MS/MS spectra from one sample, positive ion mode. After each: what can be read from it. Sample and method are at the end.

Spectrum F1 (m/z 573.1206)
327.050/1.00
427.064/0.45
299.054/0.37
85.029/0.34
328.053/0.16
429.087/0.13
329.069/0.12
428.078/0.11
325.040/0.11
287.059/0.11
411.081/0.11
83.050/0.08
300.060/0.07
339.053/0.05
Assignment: The ion is C25H26NaO14+. This ion alone may not settle the call. RT 196 s.
Assigned peaks: m/z 427.064 C19H16NaO10+; m/z 339.053 C9H16NaO12+; m/z 327.050 C17H11O7+; m/z 325.040 C10H13O12+; m/z 287.059 C8H15O11+; m/z 85.029 C4H5O2+; m/z 83.050 C5H7O+

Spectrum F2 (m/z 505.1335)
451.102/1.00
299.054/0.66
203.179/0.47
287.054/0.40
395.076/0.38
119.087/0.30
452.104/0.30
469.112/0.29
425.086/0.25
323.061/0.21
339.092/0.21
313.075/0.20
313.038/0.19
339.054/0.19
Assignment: Likely formula C24H24O12 ([M+H]+, ion C24H25O12+). RT 198 s.
Assigned peaks: m/z 469.112 C24H21O10+; m/z 451.102 C24H19O9+; m/z 425.086 C22H17O9+; m/z 395.076 C21H15O8+; m/z 339.092 C12H19O11+; m/z 339.054 C11H15O12+; m/z 323.061 C11H15O11+; m/z 313.075 C10H17O11+; m/z 299.054 C16H11O6+; m/z 287.054 C15H11O6+

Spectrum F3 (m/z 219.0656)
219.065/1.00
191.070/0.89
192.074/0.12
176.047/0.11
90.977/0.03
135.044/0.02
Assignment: Likely formula C12H10O4 ([M+H]+, ion C12H11O4+). RT 197 s.
Structure candidates for C12H10O4 [M+H]+, most likely first: 4-hydroxy-7-methoxy-3-methylnaphthalene-1,2-dione, COc1ccc2c(c1)C(=O)C(=O)C(C)=C2O 9%; 5-hydroxy-2-methoxy-7-methylnaphthalene-1,4-dione, COC1=CC(=O)c2c(O)cc(C)cc2C1=O 5%; 8-Hydroxy-2-methoxy-6-methyl-1,4-naphthoquinone, COC1=CC(=O)c2cc(C)cc(O)c2C1=O 4%; other 82%
Assigned peaks: m/z 219.065 C12H11O4+ precursor; m/z 191.070 C11H11O3+; m/z 176.047 C10H8O3+•

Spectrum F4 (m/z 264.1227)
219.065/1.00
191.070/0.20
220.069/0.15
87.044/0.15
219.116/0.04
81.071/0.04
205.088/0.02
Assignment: The ion is C14H18NO4+. RT 197 s.
Assigned peaks: m/z 219.065 C12H11O4+; m/z 191.070 C11H11O3+; m/z 87.044 C4H7O2+

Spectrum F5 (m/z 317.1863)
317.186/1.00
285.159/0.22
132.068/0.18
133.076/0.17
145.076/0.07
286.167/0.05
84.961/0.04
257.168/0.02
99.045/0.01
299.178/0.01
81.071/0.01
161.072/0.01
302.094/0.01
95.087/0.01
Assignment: Likely formula C18H24N2O3 ([M+H]+, ion C18H25N2O3+). RT 207 s.
Structure candidates for C18H24N2O3 [M+H]+, most likely first: Amquinate, CCCc1cc2c(O)c(C(=O)OC)cnc2cc1N(CC)CC 46%; other 54%
Assigned peaks: m/z 317.186 C18H25N2O3+ precursor; m/z 286.167 C17H22N2O2+•; m/z 285.159 C17H21N2O2+; m/z 145.076 C9H9N2+; m/z 133.076 C8H9N2+; m/z 132.068 C8H8N2+•; m/z 99.045 C5H7O2+; m/z 95.087 C7H11+; m/z 81.071 C6H9+

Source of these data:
Sample origin: Zea mays
Acquired on: Q-Exactive
Preparation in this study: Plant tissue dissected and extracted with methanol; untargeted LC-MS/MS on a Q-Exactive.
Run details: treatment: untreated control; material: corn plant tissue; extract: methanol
Data set: Corn-Bacillus Interaction V
MassIVE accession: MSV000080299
